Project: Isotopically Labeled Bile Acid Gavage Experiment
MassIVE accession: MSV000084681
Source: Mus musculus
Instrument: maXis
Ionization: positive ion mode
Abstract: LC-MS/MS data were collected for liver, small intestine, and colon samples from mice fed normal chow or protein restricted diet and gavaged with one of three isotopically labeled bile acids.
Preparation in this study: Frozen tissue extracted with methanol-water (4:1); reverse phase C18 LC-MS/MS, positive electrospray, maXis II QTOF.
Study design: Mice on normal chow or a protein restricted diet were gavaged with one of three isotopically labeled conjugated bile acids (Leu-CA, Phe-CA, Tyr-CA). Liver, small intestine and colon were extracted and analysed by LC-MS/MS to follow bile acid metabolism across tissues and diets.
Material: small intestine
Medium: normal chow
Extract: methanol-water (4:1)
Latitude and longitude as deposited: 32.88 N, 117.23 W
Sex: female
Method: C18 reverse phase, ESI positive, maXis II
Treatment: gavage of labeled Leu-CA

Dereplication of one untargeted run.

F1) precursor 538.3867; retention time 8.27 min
{"mz_values": [107.9636, 123.0417, 142.0265, 181.0831, 195.0995, 200.9515, 208.8889, 209.0774, 242.8486, 256.2697, 283.2638, 307.1551, 351.2278, 366.3718, 367.3799, 397.3689, 398.3715, 399.3687, 536.6155], "intensity_values": [8, 11, 6, 8, 8, 14, 6, 7, 6, 9, 7, 6, 6, 18, 7, 100, 20, 7, 6], "ion": ["", "", "C2H9NO4P+", "", "", "", "", "", "", "", "", "", "C17H36O5P+", "C24H48NO+", "", "", "", "", ""]}
-> Lipid: LPE 22:0 (C27H56NO7P, [M+H]+). Branching and the place of the chain on the backbone are not determined.

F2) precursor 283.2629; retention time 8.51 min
{"mz_values": [79.0540, 81.0703, 83.0852, 93.0697, 95.0852, 97.0642, 97.1012, 107.0854, 108.0885, 109.1016, 111.0799, 111.1156, 121.1005, 123.1160, 125.0954, 135.1166, 139.1112, 149.1319, 153.1272, 163.1479, 167.1436, 177.1635], "intensity_values": [25, 68, 49, 90, 68, 73, 69, 59, 15, 40, 34, 28, 84, 15, 35, 100, 27, 53, 20, 45, 15, 15], "ion": ["C6H7+", "C6H9+", "C6H11+", "C7H9+", "C7H11+", "C6H9O+", "C7H13+", "C8H11+", "", "C8H13+", "C7H11O+", "C8H15+", "C9H13+", "C9H15+", "C8H13O+", "C10H15+", "C9H15O+", "C11H17+", "C10H17O+", "", "", ""]}
-> Likely formula C18H34O2 ([M+H]+, ion C18H35O2+). Class: Fatty Acyls. Estimated probability 0.86.

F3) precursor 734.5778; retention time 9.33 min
{"mz_values": [252.2689, 264.2686, 265.2546, 272.2578, 282.2792, 283.2824, 300.2900, 301.2940, 314.2694, 318.3005, 518.4949, 519.4973, 536.5037, 537.5069, 554.5143, 555.5170, 556.5208, 572.5245, 573.5281, 574.5312], "intensity_values": [5, 19, 9, 8, 57, 11, 23, 5, 4, 5, 5, 2, 20, 7, 100, 38, 8, 36, 16, 3], "ion": ["C17H34N+", "C18H34N+", "", "C16H34NO2+", "C18H36NO+", "", "C18H38NO2+", "", "", "C18H40NO3+", "", "", "C34H66NO3+", "", "C34H68NO4+", "", "", "C34H70NO5+", "", ""]}
-> Likely formula C40H79NO10 ([M+H]+, ion C40H80NO10+). Class: Sphingolipids. Estimated probability 0.97.

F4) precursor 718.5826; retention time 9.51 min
{"mz_values": [174.9516, 200.9506, 226.9527, 239.2337, 256.2628, 264.2681, 265.2538, 282.2784, 283.2832, 300.2910, 301.2924, 310.9259, 318.3024, 378.9185, 520.5114, 521.5130, 538.5195, 539.5233, 540.5280, 556.5284, 557.5345, 558.5364], "intensity_values": [3, 4, 4, 4, 10, 26, 11, 43, 6, 38, 8, 4, 24, 4, 17, 9, 100, 42, 7, 60, 28, 6], "ion": ["", "", "", "", "C16H34NO+", "C18H34N+", "", "C18H36NO+", "", "", "", "", "", "", "", "", "C34H68NO3+", "", "", "C34H70NO4+", "", ""]}
-> Likely formula C40H79NO9 ([M+H]+, ion C40H80NO9+). Estimated probability 0.95.

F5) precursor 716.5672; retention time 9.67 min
{"mz_values": [200.9519, 247.2426, 252.2688, 253.2702, 264.2685, 265.2703, 266.2792, 272.2569, 282.2783, 506.4945, 507.4991, 518.4928, 519.4971, 520.5079, 521.5132, 536.5039, 537.5057, 698.5541, 699.5596], "intensity_values": [4, 3, 20, 5, 100, 19, 2, 4, 11, 10, 3, 23, 10, 6, 2, 15, 6, 6, 3], "ion": ["", "", "C17H34N+", "", "C18H34N+", "", "", "C16H34NO2+", "C18H36NO+", "", "", "C34H64NO2+", "", "C34H66NO2+", "", "C34H66NO3+", "", "C40H76NO8+", ""]}
-> Likely formula C40H77NO9 ([M+H]+, ion C40H78NO9+). Estimated probability 1.00.

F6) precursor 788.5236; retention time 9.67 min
{"mz_values": [91.0535, 95.0879, 131.0846, 184.0734, 185.0741, 200.9514, 201.1643, 216.9205, 226.9506, 242.9381, 310.9264, 336.9252, 354.2797, 361.2752, 362.2778, 378.9121, 446.9045, 647.5037, 648.5068, 649.5085, 650.5175, 786.5377], "intensity_values": [5, 4, 5, 27, 4, 12, 4, 7, 24, 6, 14, 4, 4, 9, 4, 11, 6, 100, 50, 16, 5, 7], "ion": ["C7H7+", "", "C10H11+", "C5H15NO4P+", "", "", "", "", "", "", "", "", "", "", "", "", "", "C43H67O4+", "", "", "", ""]}
-> Ion formula C45H75NO8P+; adduct and structure open. Estimated probability 1.00.
